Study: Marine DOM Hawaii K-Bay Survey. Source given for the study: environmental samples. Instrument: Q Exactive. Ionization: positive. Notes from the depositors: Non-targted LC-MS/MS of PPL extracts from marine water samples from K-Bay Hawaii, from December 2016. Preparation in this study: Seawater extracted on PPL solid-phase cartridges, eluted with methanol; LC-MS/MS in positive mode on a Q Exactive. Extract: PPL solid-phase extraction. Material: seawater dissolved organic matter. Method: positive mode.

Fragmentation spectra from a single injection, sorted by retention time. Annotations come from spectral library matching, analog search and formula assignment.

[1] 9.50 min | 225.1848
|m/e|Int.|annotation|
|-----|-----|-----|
|81.0701|21|C6H9+ (C8H16O2 lost)|
|95.0492|15|C6H7O+ (C8H18O lost)|
|95.0856|30|C7H11+ (C7H14O2 lost)|
|109.0649|47|C7H9O+ (C7H16O lost)|
|109.1012|100|C8H13+ (C6H12O2 lost)|
|110.1045|12||
|111.0804|10|C7H11O+ (C7H14O lost)|
|123.0805|32|C8H11O+ (C6H14O lost)|
|123.1168|19|C9H15+ (C5H10O2 lost)|
|137.0961|73|C9H13O+ (C5H12O lost)|
|138.0995|10||
|151.1119|33|C10H15O+ (C4H10O lost)|
|189.1638|13|C14H21+ (2 H2O lost)|
|207.1745|11|C14H23O+ (H2O lost)|
Ion formula C14H25O2+; adduct and structure open.

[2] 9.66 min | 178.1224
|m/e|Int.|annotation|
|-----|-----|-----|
|91.0543|15|C7H7+ (C4H9NO lost)|
|95.0855|2|C7H11+ (C4H5NO lost)|
|119.0492|48|C8H7O+ (C3H9N lost)|
|119.0858|2||
|120.0526|5||
|132.0524|2||
|150.0266|2||
|161.1323|2||
|178.1226|100|C11H16NO+ (precursor)|
Ion formula C11H16NO+; adduct and structure open.

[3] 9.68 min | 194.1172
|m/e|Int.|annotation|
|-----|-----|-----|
|81.0700|2|C6H9+ (C5H7NO2 lost)|
|83.0856|2||
|93.0698|3|C7H9+ (C4H7NO2 lost)|
|95.0855|3|C7H11+ (C4H5NO2 lost)|
|107.0491|5|C7H7O+ (C4H9NO lost)|
|107.0857|3|C8H11+ (C3H5NO2 lost)|
|109.1014|3|C8H13+ (C3H3NO2 lost)|
|111.0805|7|C7H11O+ (C4H5NO lost)|
|121.1013|2|C9H13+ (C2H3NO2 lost)|
|135.0440|53|C8H7O2+ (C3H9N lost)|
|135.1167|3|C10H15+ (CHNO2 lost)|
|136.0475|6||
|149.1331|2||
|194.1175|100|C11H16NO2+ (precursor)|
Ion formula C11H16NO2+; adduct and structure open.

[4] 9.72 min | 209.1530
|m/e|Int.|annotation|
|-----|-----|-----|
|81.0700|5|C6H9+ (C7H12O2 lost)|
|93.0699|6|C7H9+ (C6H12O2 lost)|
|95.0856|6|C7H11+ (C6H10O2 lost)|
|107.0856|10|C8H11+ (C5H10O2 lost)|
|109.1013|6|C8H13+ (C5H8O2 lost)|
|121.1012|7|C9H13+ (C4H8O2 lost)|
|135.1168|8|C10H15+ (C3H6O2 lost)|
|149.1327|5|C11H17+ (C2H4O2 lost)|
|150.0662|9||
|153.0912|5|C9H13O2+ (C4H8 lost)|
|163.1482|6|C12H19+ (CH2O2 lost)|
|168.0770|9||
|191.1429|5|C13H19O+ (H2O lost)|
|209.1539|100|C13H21O2+ (precursor)|
Ion formula C13H21O2+; adduct and structure open.

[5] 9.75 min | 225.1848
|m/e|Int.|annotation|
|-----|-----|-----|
|81.0701|64|C6H9+ (C8H16O2 lost)|
|95.0493|32|C6H7O+ (C8H18O lost)|
|95.0856|100|C7H11+ (C7H14O2 lost)|
|97.0650|30|C6H9O+ (C8H16O lost)|
|99.0442|32|C5H7O2+ (C9H18 lost)|
|107.0857|37|C8H11+ (C6H14O2 lost)|
|109.0650|32|C7H9O+ (C7H16O lost)|
|109.1013|88|C8H13+ (C6H12O2 lost)|
|117.9799|52||
|123.1169|50|C9H15+ (C5H10O2 lost)|
|149.1323|32|C11H17+ (C3H8O2 lost)|
|161.9698|69||
|170.1176|70||
|197.0961|38||
Ion formula C14H25O2+; adduct and structure open.

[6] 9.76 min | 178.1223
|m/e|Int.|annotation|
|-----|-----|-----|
|91.0543|15|C7H7+ (C4H9NO lost)|
|95.0856|2|C7H11+ (C4H5NO lost)|
|119.0492|49|C8H7O+ (C3H9N lost)|
|119.0855|2|C9H11+ (C2H5NO lost)|
|120.0525|5||
|137.0959|2||
|150.0270|2||
|161.1328|2||
|178.1227|100|C11H16NO+ (precursor)|
Ion formula C11H16NO+; adduct and structure open.

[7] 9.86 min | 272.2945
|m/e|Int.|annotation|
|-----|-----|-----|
|85.1014|7|C6H13+ (C11H25NO lost)|
|95.0855|1|C7H11+ (C10H27NO lost)|
|100.1122|7|C6H14N+ (C11H24O lost)|
|121.1013|1||
|157.1019|1||
|160.1334|6||
|171.1175|1||
|185.1329|1||
|213.1276|2||
|254.2843|6|C17H36N+ (H2O lost)|
|255.1407|1||
|255.1748|2||
|255.2874|1||
|272.2946|100|C17H38NO+ (precursor)|
C17H38NO+; most likely C17H37NO as [M+H]+. No structure assigned.

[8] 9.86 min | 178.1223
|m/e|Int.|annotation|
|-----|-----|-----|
|81.0702|2||
|91.0543|15|C7H7+ (C4H9NO lost)|
|95.0857|2|C7H11+ (C4H5NO lost)|
|105.0699|2||
|119.0493|50|C8H7O+ (C3H9N lost)|
|119.0855|2||
|120.0527|5||
|133.1011|2||
|150.0271|3||
|161.1327|2||
|178.1227|100|C11H16NO+ (precursor)|
Ion formula C11H16NO+; adduct and structure open.

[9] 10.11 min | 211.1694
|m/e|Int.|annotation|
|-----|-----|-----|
|81.0701|29|C6H9+ (C7H14O2 lost)|
|83.0857|27|C6H11+ (C7H12O2 lost)|
|85.1014|14|C6H13+ (C7H10O2 lost)|
|95.0856|81|C7H11+ (C6H12O2 lost)|
|97.1013|25|C7H13+ (C6H10O2 lost)|
|109.0649|25|C7H9O+ (C6H14O lost)|
|109.1013|74|C8H13+ (C5H10O2 lost)|
|123.0805|45|C8H11O+ (C5H12O lost)|
|123.1169|33|C9H15+ (C4H8O2 lost)|
|127.0754|52|C7H11O2+ (C6H12 lost)|
|137.0962|16|C9H13O+ (C4H10O lost)|
|141.0910|20|C8H13O2+ (C5H10 lost)|
|165.1639|34|C12H21+ (CH2O2 lost)|
|211.1694|100|C13H23O2+ (precursor)|
C13H23O2+; most likely C13H22O2 as [M+H]+. No structure assigned.

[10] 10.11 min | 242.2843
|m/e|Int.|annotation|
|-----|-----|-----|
|85.1014|17|C6H13+ (C10H23N lost)|
|86.1048|1||
|95.0856|1||
|99.1169|1||
|200.2007|1||
|201.2045|3||
|242.2844|100|C16H36N+ (precursor)|
Ion formula C16H36N+; adduct and structure open. Class: Organonitrogen compounds.

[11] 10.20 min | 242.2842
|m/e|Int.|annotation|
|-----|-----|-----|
|81.0702|1||
|83.0858|1|C6H11+ (C10H25N lost)|
|85.1014|16|C6H13+ (C10H23N lost)|
|86.1048|1||
|95.0857|2||
|109.1012|2||
|123.0439|1||
|197.1328|1||
|207.1380|2||
|242.2844|100|C16H36N+ (precursor)|
Ion formula C16H36N+; adduct and structure open. Class: Organonitrogen compounds.

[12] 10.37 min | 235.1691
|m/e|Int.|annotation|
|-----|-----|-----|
|81.0700|2|C6H9+ (C9H14O2 lost)|
|93.0701|2|C7H9+ (C8H14O2 lost)|
|95.0856|2|C7H11+ (C8H12O2 lost)|
|107.0854|1||
|109.1015|1|C8H13+ (C7H10O2 lost)|
|119.0855|1||
|123.0439|1|C7H7O2+ (C8H16 lost)|
|123.1166|1||
|133.1011|1||
|161.1324|1||
|179.1067|26|C11H15O2+ (C4H8 lost)|
|180.1100|4||
|189.1635|1||
|235.1694|100|C15H23O2+ (precursor)|
Ion formula C15H23O2+; adduct and structure open.

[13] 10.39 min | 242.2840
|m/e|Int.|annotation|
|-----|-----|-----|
|81.0701|1||
|85.1013|15|C6H13+ (C10H23N lost)|
|86.1046|1||
|95.0854|2||
|109.1011|1||
|119.0854|1||
|169.1010|1||
|187.1116|1||
|197.1326|1||
|201.1280|1||
|215.1433|1||
|242.2843|100|C16H36N+ (precursor)|
Ion formula C16H36N+; adduct and structure open. Class: Organonitrogen compounds.

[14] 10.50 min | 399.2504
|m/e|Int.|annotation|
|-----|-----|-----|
|83.0857|24|C6H11+|
|98.9842|17|H4O4P+|
|101.0962|36|C6H13O+|
|124.9997|5|C2H6O4P+|
|143.0103|14|C2H8O5P+|
|199.0729|100|C6H16O5P+|
|200.0763|6||
|201.1482|6||
|271.1533|6||
|299.1611|34|C12H28O6P+ (C6H12O lost)|
|300.1638|7||
|320.2557|33||
|358.1507|8||
|382.3466|7||
[M+H]+ of C18H39O7P. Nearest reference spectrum Tri(butoxyethyl)phosphate, O(CCOCCCC)P(=O)(OCCOCCCC)OCCOCCCC; the fit is partial, so an isomer is as likely. Compound class: Organic acids and derivatives > Organic phosphoric acids and derivatives.

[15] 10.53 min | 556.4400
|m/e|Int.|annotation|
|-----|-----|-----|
|80.9479|12||
|85.1014|23|C6H13+|
|87.0442|82|C4H7O2+|
|89.0598|100|C4H9O2+|
|90.9766|14||
|115.1118|40|C7H15O+|
|117.0911|43|C6H13O2+|
|133.0859|78|C6H13O3+|
|173.1538|79|C10H21O2+|
|175.1329|12|C9H19O3+|
|177.1127|24|C8H17O4+|
|226.9517|13||
|371.2267|15|C16H35O9+ (C12H27N lost)|
|447.3485|13||
C28H62NO9+; most likely C28H58O9 as [M+NH4]+. No structure assigned.

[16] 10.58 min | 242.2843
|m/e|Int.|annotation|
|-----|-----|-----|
|81.0700|1||
|85.1014|14|C6H13+ (C10H23N lost)|
|86.1047|1||
|95.0855|2||
|97.1012|1|C7H13+ (C9H23N lost)|
|121.1015|1||
|123.1168|1||
|159.1167|1||
|173.0956|1||
|183.1165|1||
|187.1114|1||
|201.1278|1||
|225.1643|1||
|242.2843|100|C16H36N+ (precursor)|
Ion formula C16H36N+; adduct and structure open. Class: Organonitrogen compounds.

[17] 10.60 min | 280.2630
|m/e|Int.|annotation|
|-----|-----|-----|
|81.0700|97|C6H9+ (C12H25NO lost)|
|83.0857|52|C6H11+ (C12H23NO lost)|
|95.0855|100|C7H11+ (C11H23NO lost)|
|97.1012|40|C7H13+ (C11H21NO lost)|
|107.0855|25|C8H11+ (C10H23NO lost)|
|109.1012|70|C8H13+ (C10H21NO lost)|
|119.0855|26|C9H11+ (C9H23NO lost)|
|121.1011|30|C9H13+ (C9H21NO lost)|
|123.1167|36|C9H15+ (C9H19NO lost)|
|133.1011|36|C10H13+ (C8H21NO lost)|
|147.1167|28|C11H15+ (C7H19NO lost)|
|245.2262|58|C18H29+ (H2O + NH3 lost)|
|263.2365|54|C18H31O+ (NH3 lost)|
|280.2629|36|C18H34NO+ (precursor)|
Ion formula C18H34NO+; adduct and structure open.

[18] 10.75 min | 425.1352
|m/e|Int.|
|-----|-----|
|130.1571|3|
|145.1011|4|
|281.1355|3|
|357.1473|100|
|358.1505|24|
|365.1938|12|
Unassigned.

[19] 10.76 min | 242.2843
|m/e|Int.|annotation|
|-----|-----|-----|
|81.0702|2||
|83.0857|2|C6H11+ (C10H25N lost)|
|85.1013|13|C6H13+ (C10H23N lost)|
|86.1045|1||
|95.0853|2||
|97.1010|1|C7H13+ (C9H23N lost)|
|100.1122|2|C6H14N+ (C10H22 lost)|
|106.9508|2||
|107.9667|2||
|109.1008|1||
|183.1168|1||
|184.8882|1||
|187.1125|1||
|242.2842|100|C16H36N+ (precursor)|
Ion formula C16H36N+; adduct and structure open. Class: Organonitrogen compounds.

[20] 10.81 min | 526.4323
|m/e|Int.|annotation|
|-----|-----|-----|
|85.1013|28|C6H13+|
|87.0442|4|C4H7O2+|
|89.0598|100||
|90.0631|4||
|111.1168|5|C8H15+|
|117.0909|5|C6H13O2+|
|133.0859|76||
|134.0891|5||
|144.1019|5||
|177.1122|23||
|221.1378|4||
|327.2008|18|C14H31O8+ (C13H29N lost)|
|509.4048|16|C27H57O8+ (NH3 lost)|
|510.4070|7||
C27H60NO8+; most likely C27H56O8 as [M+NH4]+. No structure assigned. Class: Organooxygen compounds.
Ranked candidates for C27H56O8 [M+NH4]+: CCCCCCCCCCCCCOCCOCCOCCOCCOCCOCCOCCO: 0.19 | CCCCCCCCCCCC(C)OCCOCCOCCOCCOCCOCCOCCO (in silico): 0.10 | not listed: 0.71

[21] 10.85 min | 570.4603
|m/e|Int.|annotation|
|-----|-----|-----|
|85.1013|26|C6H13+|
|87.0441|6|C4H7O2+|
|89.0598|100|C4H9O2+|
|90.0631|5||
|99.1170|4|C7H15+|
|117.0909|6|C6H13O2+|
|133.0859|65|C6H13O3+|
|134.0893|4||
|177.1121|23|C8H17O4+|
|221.1383|5|C10H21O5+|
|316.2246|9||
|371.2276|12|C16H35O9+ (C13H29N lost)|
|447.3471|4||
|553.4324|7|C29H61O9+ (NH3 lost)|
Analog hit: Polidocanol | CCCCCCCCCCCCOCCOCCOCCOCCOCCOCCOCCOCCOCCO | [M+NH4]+ | delta -30.0106 | -CH2O. So [M+NH4]+ of C29H60O9. Treat the relationship as a lead only.

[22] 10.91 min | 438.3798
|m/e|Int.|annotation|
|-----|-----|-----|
|85.1013|27|C6H13+|
|89.0598|100||
|90.0631|5||
|133.0859|73||
|134.0891|5||
|151.0965|7|C6H15O4+|
|177.1122|15||
|195.1225|5|C8H19O5+|
|239.1489|57|C10H23O6+ (C13H29N lost)|
|240.1523|7||
|357.1471|26||
|371.1628|6||
|421.3525|23|C23H49O6+ (NH3 lost)|
|422.3561|9||
C23H52NO6+; most likely C23H48O6 as [M+NH4]+. No structure assigned. Class: Organooxygen compounds.
Ranked candidates for C23H48O6 [M+NH4]+: 2-[2-[2-[2-(2-tridecoxyethoxy)ethoxy]ethoxy]ethoxy]ethanol, CCCCCCCCCCCCCOCCOCCOCCOCCOCCO: 0.30 | not listed: 0.70

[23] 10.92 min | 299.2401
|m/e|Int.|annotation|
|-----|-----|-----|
|77.0057|5|C2H5OS+|
|81.0701|11|C6H9+|
|83.0857|13|C6H11+|
|91.0213|3|C3H7OS+|
|95.0856|17|C7H11+|
|97.1013|13|C7H13+|
|105.0370|4|C4H9OS+ (C14H26 lost)|
|109.1012|15|C8H13+ (C10H22OS lost)|
|111.1169|7|C8H15+ (C10H20OS lost)|
|123.1168|11|C9H15+ (C9H20OS lost)|
|125.1324|4|C9H17+ (C9H18OS lost)|
|137.1324|6|C10H17+ (C8H18OS lost)|
|161.0997|3|C8H17OS+ (C10H18 lost)|
|299.2401|100|C18H35OS+ (precursor)|
C18H35OS+; most likely C18H34OS as [M+H]+. No structure assigned.

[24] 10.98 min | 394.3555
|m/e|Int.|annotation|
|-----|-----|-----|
|81.0701|7|C6H9+|
|85.1013|25|C6H13+|
|89.0598|100||
|101.0597|20|C5H9O2+|
|105.0335|8||
|107.0703|9|C4H11O3+|
|133.0859|55||
|151.0966|10|C6H15O4+|
|163.0755|12||
|177.1122|12||
|195.1227|89|C8H19O5+ (C13H29N lost)|
|196.1261|10||
|223.0970|8||
|377.3270|21|C21H45O5+ (NH3 lost)|
C21H48NO5+; most likely C21H44O5 as [M+NH4]+. No structure assigned. Class: Organooxygen compounds.
Ranked candidates for C21H44O5 [M+NH4]+: 2-[2-[2-(2-tridecoxyethoxy)ethoxy]ethoxy]ethanol, CCCCCCCCCCCCCOCCOCCOCCOCCO: 0.13 | 2-[2-[2-(2-tridecan-7-yloxyethoxy)ethoxy]ethoxy]ethanol, CCCCCCC(CCCCCC)OCCOCCOCCOCCO: 0.06 | CCCCCCCCCCCC(C)OCCOCCOCCOCCO (in silico): 0.04 | not listed: 0.77

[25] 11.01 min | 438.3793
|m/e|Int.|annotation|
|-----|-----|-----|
|85.1013|12|C6H13+|
|89.0598|100||
|133.0859|72||
|134.0894|6||
|151.0965|7|C6H15O4+|
|177.1123|12||
|195.1226|4|C8H19O5+|
|209.1173|16||
|237.1122|16||
|239.1489|66|C10H23O6+ (C13H29N lost)|
|240.1524|7||
|357.1472|26||
|371.1628|6||
|421.3524|7|C23H49O6+ (NH3 lost)|
C23H52NO6+; most likely C23H48O6 as [M+NH4]+. No structure assigned. Class: Organooxygen compounds.
Ranked candidates for C23H48O6 [M+NH4]+: 2-[2-[2-[2-(2-tridecoxyethoxy)ethoxy]ethoxy]ethoxy]ethanol, CCCCCCCCCCCCCOCCOCCOCCOCCOCCO: 0.30 | not listed: 0.70

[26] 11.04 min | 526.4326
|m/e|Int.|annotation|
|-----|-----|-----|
|85.1014|11|C6H13+|
|87.0443|6|C4H7O2+|
|89.0598|100||
|90.0632|4||
|107.0854|4||
|133.0859|70||
|134.0894|4||
|171.1380|4|C10H19O2+|
|177.1123|21||
|239.1493|4||
|327.2008|29|C14H31O8+ (C13H29N lost)|
|328.2043|4||
|447.3484|5||
|509.4051|6|C27H57O8+ (NH3 lost)|
C27H60NO8+; most likely C27H56O8 as [M+NH4]+. No structure assigned. Class: Organooxygen compounds.
Ranked candidates for C27H56O8 [M+NH4]+: CCCCCCCCCCCCCOCCOCCOCCOCCOCCOCCOCCO: 0.19 | CCCCCCCCCCCC(C)OCCOCCOCCOCCOCCOCCOCCO (in silico): 0.10 | not listed: 0.71

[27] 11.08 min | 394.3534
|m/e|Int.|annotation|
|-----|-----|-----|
|85.1013|14|C6H13+|
|89.0598|99||
|90.0630|6||
|107.0703|9|C4H11O3+|
|109.1012|4||
|133.0859|55||
|134.0893|4||
|151.0966|11|C6H15O4+|
|177.1123|12||
|195.1227|100|C8H19O5+ (C13H29N lost)|
|196.1261|11||
|362.2120|3||
|377.3264|9|C21H45O5+ (NH3 lost)|
|394.3481|25||
C21H48NO5+; most likely C21H44O5 as [M+NH4]+. No structure assigned. Class: Organooxygen compounds.
Ranked candidates for C21H44O5 [M+NH4]+: 2-[2-[2-(2-tridecoxyethoxy)ethoxy]ethoxy]ethanol, CCCCCCCCCCCCCOCCOCCOCCOCCO: 0.13 | 2-[2-[2-(2-tridecan-7-yloxyethoxy)ethoxy]ethoxy]ethanol, CCCCCCC(CCCCCC)OCCOCCOCCOCCO: 0.06 | CCCCCCCCCCCC(C)OCCOCCOCCOCCO (in silico): 0.04 | not listed: 0.77

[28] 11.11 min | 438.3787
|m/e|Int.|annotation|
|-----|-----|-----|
|85.1014|15|C6H13+|
|89.0598|100||
|90.0631|5||
|133.0859|57||
|134.0894|4||
|151.0966|5|C6H15O4+|
|161.0963|5|C11H13O+|
|177.1122|11||
|230.9974|6||
|239.1490|26|C10H23O6+ (C13H29N lost)|
|357.1472|4||
|371.1631|14||
|421.3526|18|C23H49O6+ (NH3 lost)|
|422.3564|7||
C23H52NO6+; most likely C23H48O6 as [M+NH4]+. No structure assigned. Class: Organooxygen compounds.
Ranked candidates for C23H48O6 [M+NH4]+: 2-[2-[2-[2-(2-tridecoxyethoxy)ethoxy]ethoxy]ethoxy]ethanol, CCCCCCCCCCCCCOCCOCCOCCOCCOCCO: 0.30 | not listed: 0.70

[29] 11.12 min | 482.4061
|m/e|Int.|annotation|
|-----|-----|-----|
|81.0700|6|C6H9+|
|85.1014|18|C6H13+|
|89.0599|100||
|97.1013|6|C7H13+|
|100.1123|12||
|109.1014|5|C8H13+|
|131.0856|5|C10H11+|
|133.0860|53||
|163.0757|7|C10H11O2+|
|171.1382|24|C10H19O2+|
|177.1124|18||
|219.1751|9|C15H23O+|
|283.1748|24|C12H27O7+ (C13H29N lost)|
|465.3803|12|C25H53O7+ (NH3 lost)|
C25H56NO7+; most likely C25H52O7 as [M+NH4]+. No structure assigned. Class: Organooxygen compounds.
Ranked candidates for C25H52O7 [M+NH4]+: CCCCCCCCCCCCCOCCOCCOCCOCCOCCOCCO: 0.30 | CC(C)CCCCCCCCCCOCCOCCOCCOCCOCCOCCO: 0.12 | not listed: 0.58

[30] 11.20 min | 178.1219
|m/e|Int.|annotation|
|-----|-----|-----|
|88.0213|2||
|91.0543|14|C7H7+ (C4H9NO lost)|
|119.0492|54|C8H7O+ (C3H9N lost)|
|120.0526|6||
|121.0758|2||
|136.0864|2||
|137.1070|3||
|138.0658|3||
|138.1024|2||
|161.1070|2||
|162.1023|3||
|178.1221|100|C11H16NO+ (precursor)|
Ion formula C11H16NO+; adduct and structure open.

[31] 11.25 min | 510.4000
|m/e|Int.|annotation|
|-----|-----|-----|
|81.0700|5|C6H9+|
|85.0650|9|C5H9O+|
|85.1013|15|C6H13+|
|89.0598|100|C4H9O2+|
|111.1168|13|C8H15+|
|133.0859|65|C6H13O3+|
|142.9385|5||
|149.0962|5|C10H13O+|
|177.1122|19|C8H17O4+|
|221.1179|11|C13H17O3+|
|283.1753|43|C12H27O7+|
|295.1900|11||
|443.2053|89||
|465.3771|10|C25H53O7+ (CH3NO lost)|
C26H56NO8+; most likely C26H52O8 as [M+NH4]+. No structure assigned.
Ranked candidates for C26H52O8 [M+NH4]+: CCCCCCCCCCCCCC(=O)OCCOCCOCCOCCOCCOCCO: 0.17 | not listed: 0.83

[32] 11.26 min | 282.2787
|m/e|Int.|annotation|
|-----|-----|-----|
|81.0701|33|C6H9+|
|83.0857|61|C6H11+ (C12H25NO lost)|
|95.0856|38|C7H11+ (C11H25NO lost)|
|97.1012|59|C7H13+ (C11H23NO lost)|
|100.0757|21|C5H10NO+ (C13H26 lost)|
|109.1013|25|C8H13+ (C10H23NO lost)|
|111.1168|30|C8H15+ (C10H21NO lost)|
|114.0913|23|C6H12NO+ (C12H24 lost)|
|121.1012|26|C9H13+ (C9H23NO lost)|
|135.1168|35|C10H15+ (C8H21NO lost)|
|149.1325|23|C11H17+ (C7H19NO lost)|
|247.2419|45|C18H31+ (H2O + NH3 lost)|
|265.2523|36|C18H33O+ (NH3 lost)|
|282.2786|100|C18H36NO+ (precursor)|
Ion formula C18H36NO+; adduct and structure open.

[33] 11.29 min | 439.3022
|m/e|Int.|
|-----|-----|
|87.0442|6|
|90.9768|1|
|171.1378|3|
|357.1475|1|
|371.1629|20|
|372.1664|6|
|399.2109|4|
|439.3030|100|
Not annotated.
